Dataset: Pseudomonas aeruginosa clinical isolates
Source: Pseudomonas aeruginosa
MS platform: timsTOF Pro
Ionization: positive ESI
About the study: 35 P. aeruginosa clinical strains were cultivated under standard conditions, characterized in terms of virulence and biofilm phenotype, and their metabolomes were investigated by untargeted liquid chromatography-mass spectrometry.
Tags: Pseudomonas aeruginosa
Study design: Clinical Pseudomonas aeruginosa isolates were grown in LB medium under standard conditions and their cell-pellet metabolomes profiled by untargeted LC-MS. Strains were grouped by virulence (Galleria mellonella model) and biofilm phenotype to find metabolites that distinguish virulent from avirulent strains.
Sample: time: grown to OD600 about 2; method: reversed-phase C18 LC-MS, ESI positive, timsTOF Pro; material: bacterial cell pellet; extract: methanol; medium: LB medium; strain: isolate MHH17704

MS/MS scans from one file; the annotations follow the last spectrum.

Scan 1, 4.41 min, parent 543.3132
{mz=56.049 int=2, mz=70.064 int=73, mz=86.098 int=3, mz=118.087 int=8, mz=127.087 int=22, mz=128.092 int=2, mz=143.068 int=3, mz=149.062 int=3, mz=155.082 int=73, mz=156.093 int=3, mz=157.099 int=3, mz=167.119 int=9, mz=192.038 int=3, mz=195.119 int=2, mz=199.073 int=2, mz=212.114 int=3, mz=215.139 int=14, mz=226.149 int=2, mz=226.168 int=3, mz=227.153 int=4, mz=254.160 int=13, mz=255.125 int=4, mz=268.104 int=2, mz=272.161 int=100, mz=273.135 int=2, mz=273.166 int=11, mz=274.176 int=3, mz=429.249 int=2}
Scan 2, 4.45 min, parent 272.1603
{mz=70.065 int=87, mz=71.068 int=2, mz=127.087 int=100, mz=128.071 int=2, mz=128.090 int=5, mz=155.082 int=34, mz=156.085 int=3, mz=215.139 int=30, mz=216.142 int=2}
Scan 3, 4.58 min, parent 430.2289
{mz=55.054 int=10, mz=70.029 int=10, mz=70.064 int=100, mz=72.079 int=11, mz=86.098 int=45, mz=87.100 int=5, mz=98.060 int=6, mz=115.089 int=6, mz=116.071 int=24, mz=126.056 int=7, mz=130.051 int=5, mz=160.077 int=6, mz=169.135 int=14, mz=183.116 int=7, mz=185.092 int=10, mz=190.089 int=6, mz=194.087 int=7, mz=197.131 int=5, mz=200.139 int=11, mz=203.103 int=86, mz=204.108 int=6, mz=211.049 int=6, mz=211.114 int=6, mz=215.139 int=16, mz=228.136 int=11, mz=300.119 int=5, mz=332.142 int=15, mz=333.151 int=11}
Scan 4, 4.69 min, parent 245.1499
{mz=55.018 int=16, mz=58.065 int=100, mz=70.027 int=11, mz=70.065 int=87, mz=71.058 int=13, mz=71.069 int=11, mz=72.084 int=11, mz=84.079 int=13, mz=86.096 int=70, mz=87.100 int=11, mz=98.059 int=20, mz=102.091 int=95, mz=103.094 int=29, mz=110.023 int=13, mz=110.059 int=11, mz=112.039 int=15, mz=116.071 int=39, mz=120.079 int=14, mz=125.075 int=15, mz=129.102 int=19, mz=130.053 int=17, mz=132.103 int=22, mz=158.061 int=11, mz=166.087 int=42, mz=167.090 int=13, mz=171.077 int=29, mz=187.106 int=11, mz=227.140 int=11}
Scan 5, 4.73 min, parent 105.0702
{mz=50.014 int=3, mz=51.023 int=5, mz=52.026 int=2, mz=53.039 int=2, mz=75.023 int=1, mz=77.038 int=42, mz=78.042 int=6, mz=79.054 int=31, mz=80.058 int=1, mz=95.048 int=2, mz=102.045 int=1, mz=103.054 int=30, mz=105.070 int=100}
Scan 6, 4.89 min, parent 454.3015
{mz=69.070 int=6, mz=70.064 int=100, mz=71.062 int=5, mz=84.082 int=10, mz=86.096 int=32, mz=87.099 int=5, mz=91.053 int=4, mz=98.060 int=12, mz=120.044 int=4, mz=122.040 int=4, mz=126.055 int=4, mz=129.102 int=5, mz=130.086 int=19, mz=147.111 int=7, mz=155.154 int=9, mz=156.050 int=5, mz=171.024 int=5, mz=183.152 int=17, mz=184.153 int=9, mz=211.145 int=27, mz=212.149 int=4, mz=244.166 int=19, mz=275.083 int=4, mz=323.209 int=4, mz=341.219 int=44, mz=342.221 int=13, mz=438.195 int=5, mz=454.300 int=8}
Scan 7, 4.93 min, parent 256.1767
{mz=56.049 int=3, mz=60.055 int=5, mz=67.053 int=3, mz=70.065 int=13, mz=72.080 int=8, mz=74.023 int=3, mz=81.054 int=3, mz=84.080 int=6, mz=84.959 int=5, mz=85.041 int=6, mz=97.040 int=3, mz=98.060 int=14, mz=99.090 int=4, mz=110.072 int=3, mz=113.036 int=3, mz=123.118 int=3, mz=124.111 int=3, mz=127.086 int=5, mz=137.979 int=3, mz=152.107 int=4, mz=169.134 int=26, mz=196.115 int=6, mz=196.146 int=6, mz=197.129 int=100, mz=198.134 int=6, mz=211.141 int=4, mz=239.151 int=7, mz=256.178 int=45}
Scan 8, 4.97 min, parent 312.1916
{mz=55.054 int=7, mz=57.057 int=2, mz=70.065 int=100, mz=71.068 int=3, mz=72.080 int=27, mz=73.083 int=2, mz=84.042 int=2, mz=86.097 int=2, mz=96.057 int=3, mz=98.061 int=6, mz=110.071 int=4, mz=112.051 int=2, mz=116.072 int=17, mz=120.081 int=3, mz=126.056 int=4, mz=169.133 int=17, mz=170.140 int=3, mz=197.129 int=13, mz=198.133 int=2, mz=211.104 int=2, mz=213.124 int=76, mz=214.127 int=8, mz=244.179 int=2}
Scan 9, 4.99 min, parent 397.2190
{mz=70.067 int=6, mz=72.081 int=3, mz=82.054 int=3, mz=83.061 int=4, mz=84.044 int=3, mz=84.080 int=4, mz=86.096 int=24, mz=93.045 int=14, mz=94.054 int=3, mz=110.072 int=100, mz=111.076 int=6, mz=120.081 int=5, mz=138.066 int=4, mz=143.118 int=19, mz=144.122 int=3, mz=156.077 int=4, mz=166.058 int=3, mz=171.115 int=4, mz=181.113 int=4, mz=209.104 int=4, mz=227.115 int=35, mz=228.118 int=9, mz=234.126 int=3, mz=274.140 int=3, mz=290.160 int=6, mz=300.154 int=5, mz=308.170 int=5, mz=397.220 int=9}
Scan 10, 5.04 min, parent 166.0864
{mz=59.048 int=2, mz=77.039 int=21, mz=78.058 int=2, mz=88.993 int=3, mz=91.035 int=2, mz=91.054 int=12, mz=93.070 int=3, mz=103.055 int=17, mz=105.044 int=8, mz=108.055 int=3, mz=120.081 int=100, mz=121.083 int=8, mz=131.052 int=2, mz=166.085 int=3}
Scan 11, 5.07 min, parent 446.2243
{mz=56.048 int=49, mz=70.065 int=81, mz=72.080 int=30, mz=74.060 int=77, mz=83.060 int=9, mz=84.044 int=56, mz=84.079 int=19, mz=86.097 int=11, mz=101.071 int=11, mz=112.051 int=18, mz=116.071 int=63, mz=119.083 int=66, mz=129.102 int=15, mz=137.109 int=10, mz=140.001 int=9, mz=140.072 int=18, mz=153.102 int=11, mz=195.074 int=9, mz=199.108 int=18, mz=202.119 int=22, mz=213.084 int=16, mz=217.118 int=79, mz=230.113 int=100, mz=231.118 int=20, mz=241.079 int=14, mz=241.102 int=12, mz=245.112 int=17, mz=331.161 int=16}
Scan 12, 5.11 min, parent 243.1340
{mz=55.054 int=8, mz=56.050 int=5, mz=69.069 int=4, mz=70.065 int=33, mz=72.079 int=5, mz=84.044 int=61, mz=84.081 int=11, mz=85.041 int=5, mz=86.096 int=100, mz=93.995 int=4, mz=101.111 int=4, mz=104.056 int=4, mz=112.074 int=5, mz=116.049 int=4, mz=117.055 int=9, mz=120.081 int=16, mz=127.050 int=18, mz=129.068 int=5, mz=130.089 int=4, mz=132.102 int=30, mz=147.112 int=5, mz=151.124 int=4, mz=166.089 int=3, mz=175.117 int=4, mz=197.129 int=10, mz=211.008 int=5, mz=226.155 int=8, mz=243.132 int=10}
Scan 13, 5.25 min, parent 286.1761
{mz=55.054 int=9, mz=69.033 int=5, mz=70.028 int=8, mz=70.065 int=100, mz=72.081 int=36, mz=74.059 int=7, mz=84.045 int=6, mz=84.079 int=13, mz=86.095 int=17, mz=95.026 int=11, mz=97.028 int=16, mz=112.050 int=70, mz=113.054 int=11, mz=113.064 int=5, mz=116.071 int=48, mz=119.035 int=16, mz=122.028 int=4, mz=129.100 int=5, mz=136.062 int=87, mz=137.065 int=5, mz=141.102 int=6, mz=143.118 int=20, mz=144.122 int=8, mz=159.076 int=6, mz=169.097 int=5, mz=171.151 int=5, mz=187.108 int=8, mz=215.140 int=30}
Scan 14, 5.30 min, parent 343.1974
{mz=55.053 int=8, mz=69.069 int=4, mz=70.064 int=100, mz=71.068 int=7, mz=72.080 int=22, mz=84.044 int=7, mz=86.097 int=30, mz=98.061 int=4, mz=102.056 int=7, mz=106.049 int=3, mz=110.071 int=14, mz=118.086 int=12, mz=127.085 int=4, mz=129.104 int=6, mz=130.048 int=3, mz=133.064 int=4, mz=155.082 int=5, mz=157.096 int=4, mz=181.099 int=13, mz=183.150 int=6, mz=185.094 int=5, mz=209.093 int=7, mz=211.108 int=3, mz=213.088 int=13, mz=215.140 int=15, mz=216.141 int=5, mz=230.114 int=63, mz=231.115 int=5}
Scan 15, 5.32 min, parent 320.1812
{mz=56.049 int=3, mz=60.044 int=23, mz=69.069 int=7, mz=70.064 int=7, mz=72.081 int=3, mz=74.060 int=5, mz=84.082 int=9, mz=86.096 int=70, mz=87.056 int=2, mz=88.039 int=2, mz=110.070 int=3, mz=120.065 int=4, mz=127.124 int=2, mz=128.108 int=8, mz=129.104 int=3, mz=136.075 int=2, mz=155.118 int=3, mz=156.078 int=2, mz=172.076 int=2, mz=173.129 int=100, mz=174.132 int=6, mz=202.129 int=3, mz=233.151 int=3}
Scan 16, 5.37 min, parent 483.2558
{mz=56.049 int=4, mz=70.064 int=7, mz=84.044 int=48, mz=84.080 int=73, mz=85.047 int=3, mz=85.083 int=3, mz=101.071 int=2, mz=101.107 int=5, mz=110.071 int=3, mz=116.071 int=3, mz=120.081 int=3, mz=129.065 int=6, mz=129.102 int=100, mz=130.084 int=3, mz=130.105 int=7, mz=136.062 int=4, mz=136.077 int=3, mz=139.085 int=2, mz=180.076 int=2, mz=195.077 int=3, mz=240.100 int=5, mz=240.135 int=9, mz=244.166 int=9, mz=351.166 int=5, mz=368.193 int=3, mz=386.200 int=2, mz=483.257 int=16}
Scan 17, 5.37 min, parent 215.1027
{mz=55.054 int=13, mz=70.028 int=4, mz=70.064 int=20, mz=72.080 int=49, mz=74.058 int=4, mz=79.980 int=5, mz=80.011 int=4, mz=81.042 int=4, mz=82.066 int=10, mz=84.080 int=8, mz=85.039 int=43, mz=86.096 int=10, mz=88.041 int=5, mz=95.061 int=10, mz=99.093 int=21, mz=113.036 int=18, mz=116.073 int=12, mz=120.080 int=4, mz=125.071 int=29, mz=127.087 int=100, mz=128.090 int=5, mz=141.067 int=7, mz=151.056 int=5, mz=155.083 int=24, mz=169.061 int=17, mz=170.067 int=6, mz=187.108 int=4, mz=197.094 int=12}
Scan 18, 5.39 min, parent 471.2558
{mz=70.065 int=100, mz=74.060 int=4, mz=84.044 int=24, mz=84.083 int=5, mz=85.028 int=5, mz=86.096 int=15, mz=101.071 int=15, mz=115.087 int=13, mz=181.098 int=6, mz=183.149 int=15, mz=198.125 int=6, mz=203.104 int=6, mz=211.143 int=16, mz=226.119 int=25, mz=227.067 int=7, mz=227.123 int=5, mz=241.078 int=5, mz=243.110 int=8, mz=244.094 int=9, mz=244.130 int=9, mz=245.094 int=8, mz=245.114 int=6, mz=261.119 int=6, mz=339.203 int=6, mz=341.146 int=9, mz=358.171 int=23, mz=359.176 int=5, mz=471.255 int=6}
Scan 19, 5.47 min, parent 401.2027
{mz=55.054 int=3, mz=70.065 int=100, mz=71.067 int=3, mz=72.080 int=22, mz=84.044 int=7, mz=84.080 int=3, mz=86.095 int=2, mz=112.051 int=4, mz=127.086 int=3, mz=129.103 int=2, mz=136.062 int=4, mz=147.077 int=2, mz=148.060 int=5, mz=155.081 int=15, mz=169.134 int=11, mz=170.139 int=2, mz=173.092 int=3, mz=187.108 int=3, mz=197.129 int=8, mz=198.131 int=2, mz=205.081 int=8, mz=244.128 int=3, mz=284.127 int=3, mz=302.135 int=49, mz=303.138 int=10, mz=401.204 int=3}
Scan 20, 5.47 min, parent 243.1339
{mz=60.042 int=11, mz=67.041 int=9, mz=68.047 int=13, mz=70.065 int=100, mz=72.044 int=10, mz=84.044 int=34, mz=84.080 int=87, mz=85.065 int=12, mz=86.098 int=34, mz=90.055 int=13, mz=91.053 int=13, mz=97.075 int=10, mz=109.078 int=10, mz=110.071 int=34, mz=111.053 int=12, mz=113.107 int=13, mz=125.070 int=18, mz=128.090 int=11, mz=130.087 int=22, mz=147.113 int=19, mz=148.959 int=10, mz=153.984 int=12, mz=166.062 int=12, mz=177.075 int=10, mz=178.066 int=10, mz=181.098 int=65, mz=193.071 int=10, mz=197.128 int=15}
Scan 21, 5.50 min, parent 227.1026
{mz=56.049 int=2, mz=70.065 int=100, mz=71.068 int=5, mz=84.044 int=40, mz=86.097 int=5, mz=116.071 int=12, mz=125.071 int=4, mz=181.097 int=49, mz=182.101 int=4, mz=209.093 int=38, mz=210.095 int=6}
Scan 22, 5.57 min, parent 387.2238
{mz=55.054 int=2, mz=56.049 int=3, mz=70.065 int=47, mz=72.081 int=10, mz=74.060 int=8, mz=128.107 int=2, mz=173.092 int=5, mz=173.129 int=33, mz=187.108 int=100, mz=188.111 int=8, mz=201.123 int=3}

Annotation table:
1 (543.3132): The ion is C24H43N6O8+. (p = 0.99).
Fragment ions: 70.064 C4H8N+; 118.087 C5H12NO2+; 127.087 C6H11N2O+; 155.082 C7H11N2O2+; 167.119 C9H15N2O+; 215.139 C10H19N2O3+; 254.160 C10H24NO6+; 272.161 C12H22N3O4+
2 (272.1603): The ion is C12H22N3O4+. Class: Polypeptides. (p = 1.00).
Fragment ions: 70.065 C4H8N+; 127.087 C6H11N2O+; 155.082 C7H11N2O2+; 215.139 C10H19N2O3+
3 (430.2289): Likely formula C18H31N5O7 ([M+H]+, ion C18H32N5O7+). (p = 0.93).
Fragment ions: 55.054 C4H7+; 70.029 C3H4NO+; 70.064 C4H8N+; 86.098 C5H12N+; 98.060 C5H8NO+; 116.071 C5H10NO2+; 126.056 C6H8NO2+; 130.051 C5H8NO3+; 160.077 C10H10NO+; 183.116 C14H15+; 185.092 C8H13N2O3+; 200.139 C9H18N3O2+; 203.103 C8H15N2O4+; 215.139 C10H19N2O3+; 300.119 C12H18N3O6+
4 (245.1499): Likely formula C11H20N2O4 ([M+H]+, ion C11H21N2O4+). Class: Carboxylic acids and derivatives. (p = 0.98).
Fragment ions: 55.018 C3H3O+; 58.065 C3H8N+; 70.065 C4H8N+; 86.096 C5H12N+; 102.091 C5H12NO+; 110.023 C5H4NO2+; 112.039 C5H6NO2+; 116.071 C5H10NO2+; 129.102 C6H13N2O+; 130.053 C8H6N2+•; 132.103 C6H14NO2+; 166.087 C9H12NO2+; 171.077 C7H11N2O3+; 227.140 C11H19N2O3+
Possible structures for C11H20N2O4 [M+H]+ (probability): CC(O)C(C)C(N)C(=O)N1CCCC1C(=O)O (in silico): 0.13; not listed: 0.87
5 (105.0702): The ion is C8H9+. (p = 1.00).
Fragment ions: 51.023 C4H3+; 53.039 C4H5+; 77.038 C6H5+; 79.054 C6H7+; 105.070 C8H9+ precursor
6 (454.3015): Likely formula C22H39N5O5 ([M+H]+, ion C22H40N5O5+). Class: Polypeptides.
Fragment ions: 69.070 C5H9+; 70.064 C4H8N+; 84.082 C5H10N+; 86.096 C5H12N+; 98.060 C5H8NO+; 129.102 C6H13N2O+; 130.086 C6H12NO2+; 155.154 C9H19N2+; 211.145 C11H19N2O2+; 244.166 C11H22N3O3+; 341.219 C16H29N4O4+; 454.300 C22H40N5O5+ precursor
Possible structures for C22H39N5O5 [M+H]+ (probability): CCC(C)C(N)C(=O)N1CCCC1C(=O)N1CCCC1C(=O)NC(CCCCN)C(=O)O (in silico): 0.20; not listed: 0.80
7 (256.1767): Likely formula C11H21N5O2 ([M+H]+, ion C11H22N5O2+). Class: Carboxylic acids and derivatives.
Fragment ions: 70.065 C4H8N+; 72.080 C4H10N+; 84.080 C5H10N+; 98.060 C5H8NO+; 127.086 C6H11N2O+; 169.134 C9H17N2O+; 196.146 C10H18N3O+; 197.129 C10H17N2O2+; 239.151 C11H19N4O2+; 256.178 C11H22N5O2+ precursor
Possible structures for C11H21N5O2 [M+H]+ (probability): CC(C)C1NC(=O)C(CCCNC(=N)N)NC1=O (in silico): 0.18; not listed: 0.82
8 (312.1916): Level 3: C15H25N3O4 | [M+H]+ | Val-pro-pro or isomer | O=C(C(N)C(C)C)N1CCCC1C(=O)N1CCCC1C(=O)O. Belongs to Organic Polymers > Polypeptides.
Fragment ions: 70.065 C4H8N+; 72.080 C4H10N+; 116.072 C5H10NO2+; 169.133 C9H17N2O+; 197.129 C10H17N2O2+; 213.124 C10H17N2O3+
9 (397.2190): Likely formula C17H28N6O5 ([M+H]+, ion C17H29N6O5+). (p = 0.94).
Fragment ions: 83.061 C4H7N2+; 84.080 C5H10N+; 86.096 C5H12N+; 93.045 C5H5N2+; 110.072 C5H8N3+; 120.081 C8H10N+; 143.118 C7H15N2O+; 227.115 C11H17NO4+•; 397.220 C17H29N6O5+ precursor
Possible structures for C17H28N6O5 [M+H]+ (probability): CCC(C)C(NC(=O)CN)C(=O)NC(Cc1cnc[nH]1)C(=O)NC(C)C(=O)O (in silico): 0.18; not listed: 0.82
10 (166.0864): The ion is C9H12NO2+. Class: Carboxylic acids and derivatives. May be an in-source fragment. (p = 1.00).
Fragment ions: 77.039 C6H5+; 91.054 C7H7+; 103.055 C8H7+; 120.081 C8H10N+; 166.085 C9H12NO2+ precursor
11 (446.2243): Likely formula C18H31N5O8 ([M+H]+, ion C18H32N5O8+). Class: Carboxylic acids and derivatives.
Fragment ions: 70.065 C4H8N+; 72.080 C4H10N+; 74.060 C3H8NO+; 83.060 C4H7N2+; 84.044 C4H6NO+; 86.097 C5H12N+; 101.071 C4H9N2O+; 112.051 C4H6N3O+; 116.071 C5H10NO2+; 129.102 C6H13N2O+; 140.072 C7H10NO2+; 153.102 C8H13N2O+; 199.108 C9H15N2O3+; 202.119 C8H16N3O3+; 217.118 C9H17N2O4+; 230.113 C9H16N3O4+; 245.112 C8H15N5O4+•; 331.161 C13H23N4O6+
Possible structures for C18H31N5O8 [M+H]+ (probability): CC(O)C(N)C(=O)NC(CCC(N)=O)C(=O)NC(C(=O)N1CCCC1C(=O)O)C(C)O (in silico): 0.18; not listed: 0.82
12 (243.1340): The ion is C11H19N2O4+. Class: Carboxylic acids and derivatives.
Fragment ions: 55.054 C4H7+; 56.050 C3H6N+; 69.069 C5H9+; 70.065 C4H8N+; 84.044 C4H6NO+; 84.081 C5H10N+; 86.096 C5H12N+; 116.049 C8H6N+; 117.055 C5H9O3+; 120.081 C8H10N+; 127.050 C5H7N2O2+; 132.102 C6H14NO2+; 147.112 C6H15N2O2+; 197.129 C10H17N2O2+; 243.132 C11H19N2O4+ precursor
13 (286.1761): Likely formula C13H23N3O4 ([M+H]+, ion C13H24N3O4+). (p = 0.98).
Fragment ions: 55.054 C4H7+; 69.033 C4H5O+; 70.028 C3H4NO+; 70.065 C4H8N+; 72.081 C4H10N+; 74.059 C3H8NO+; 84.045 C4H6NO+; 97.028 C5H5O2+; 112.050 C4H6N3O+; 116.071 C5H10NO2+; 141.102 C7H13N2O+; 143.118 C7H15N2O+; 159.076 C6H11N2O3+; 169.097 C8H13N2O2+; 187.108 C8H15N2O3+; 215.140 C10H19N2O3+
14 (343.1974): Likely formula C15H26N4O5 ([M+H]+, ion C15H27N4O5+).
Fragment ions: 69.069 C5H9+; 70.064 C4H8N+; 72.080 C4H10N+; 84.044 C4H6NO+; 86.097 C5H12N+; 98.061 C5H8NO+; 102.056 C4H8NO2+; 110.071 C5H8N3+; 118.086 C5H12NO2+; 155.082 C7H11N2O2+; 183.150 C10H19N2O+; 209.093 C10H13N2O3+; 213.088 C9H13N2O4+; 215.140 C10H19N2O3+; 230.114 C9H16N3O4+
15 (320.1812): Likely formula C13H25N3O6 ([M+H]+, ion C13H26N3O6+).
Fragment ions: 60.044 C2H6NO+; 69.069 C5H9+; 74.060 C3H8NO+; 84.082 C5H10N+; 86.096 C5H12N+; 120.065 C4H10NO3+; 173.129 C8H17N2O2+
Possible structures for C13H25N3O6 [M+H]+ (probability): Ser-Leu-Thr, CC(C)CC(NC(=O)C(N)CO)C(=O)NC(C(=O)O)C(C)O: 0.30; Ser-Ile-Thr, CCC(C)C(NC(=O)C(N)CO)C(=O)NC(C(=O)O)C(C)O: 0.12; not listed: 0.58
16 (483.2558): Likely formula C21H34N6O7 ([M+H]+, ion C21H35N6O7+).
Fragment ions: 84.044 C4H6NO+; 84.080 C5H10N+; 101.107 C5H13N2+; 129.065 C5H9N2O2+; 129.102 C6H13N2O+; 136.062 C5H6N5+; 240.135 C11H18N3O3+; 244.166 C11H22N3O3+; 351.166 C16H23N4O5+; 483.257 C21H35N6O7+ precursor
Possible structures for C21H34N6O7 [M+H]+ (probability): NCCCCC(NC(=O)C(CCC(N)=O)NC(=O)C1CCC(=O)N1)C(=O)N1CCCC1C(=O)O (in silico): 0.20; not listed: 0.80
17 (215.1027): Likely formula C9H14N2O4 ([M+H]+, ion C9H15N2O4+). (p = 0.95).
Fragment ions: 55.054 C4H7+; 70.028 C3H4NO+; 72.080 C4H10N+; 82.066 C5H8N+; 84.080 C5H10N+; 85.039 C3H5N2O+; 86.096 C5H12N+; 95.061 C5H7N2+; 113.036 C4H5N2O2+; 125.071 C6H9N2O+; 127.087 C6H11N2O+; 141.067 C6H9N2O2+; 169.061 C7H9N2O3+; 187.108 C8H15N2O3+
18 (471.2558): Likely formula C20H34N6O7 ([M+H]+, ion C20H35N6O7+). Class: Polypeptides.
Fragment ions: 70.065 C4H8N+; 74.060 C3H8NO+; 84.044 C4H6NO+; 85.028 C4H5O2+; 86.096 C5H12N+; 101.071 C4H9N2O+; 115.087 C5H11N2O+; 181.098 C9H13N2O2+; 183.149 C10H19N2O+; 198.125 C9H16N3O2+; 203.104 C9H11N6+; 211.143 C9H17N5O+•; 226.119 C10H16N3O3+; 227.067 C9H11N2O5+; 241.078 C5H13N4O7+; 243.110 C9H15N4O4+; 244.130 C10H18N3O4+; 261.119 C9H17N4O5+; 339.203 C16H27N4O4+; 341.146 C14H21N4O6+; 358.171 C14H24N5O6+; 471.255 C20H35N6O7+ precursor
19 (401.2027): Likely formula C17H28N4O7 ([M+H]+, ion C17H29N4O7+). Class: Polypeptides.
Fragment ions: 70.065 C4H8N+; 72.080 C4H10N+; 84.044 C4H6NO+; 148.060 C5H10NO4+; 155.081 C7H11N2O2+; 169.134 C9H17N2O+; 197.129 C10H17N2O2+; 302.135 C12H20N3O6+; 401.204 C17H29N4O7+ precursor
Possible structures for C17H28N4O7 [M+H]+ (probability): CC(C)C(N)C(=O)N1CCCC1C(=O)NCC(=O)NC(CCC(=O)O)C(=O)O (in silico): 0.20; not listed: 0.80
20 (243.1339): The ion is C11H19N2O4+. (p = 0.92).
Fragment ions: 70.065 C4H8N+; 72.044 C3H6NO+; 84.044 C4H6NO+; 84.080 C5H10N+; 85.065 C5H9O+; 90.055 C3H8NO2+; 91.053 C7H7+; 113.107 C6H13N2+; 130.087 C6H12NO2+; 147.113 C6H15N2O2+; 166.062 C9H10O3+•; 181.098 C9H13N2O2+; 197.128 C10H17N2O2+
21 (227.1026): The ion is C10H15N2O4+. Class: Carboxylic acids and derivatives. (p = 1.00).
Fragment ions: 70.065 C4H8N+; 84.044 C4H6NO+; 86.097 C5H12N+; 116.071 C5H10NO2+; 181.097 C9H13N2O2+; 209.093 C10H13N2O3+
22 (387.2238): Likely formula C17H30N4O6 ([M+H]+, ion C17H31N4O6+).
Fragment ions: 70.065 C4H8N+; 72.081 C4H10N+; 74.060 C3H8NO+; 173.092 C7H13N2O3+; 173.129 C8H17N2O2+; 187.108 C8H15N2O3+
Possible structures for C17H30N4O6 [M+H]+ (probability): CC(NC(=O)C1CCCN1C(=O)C(NC(=O)C(N)C(C)O)C(C)C)C(=O)O (in silico): 0.21; not listed: 0.79
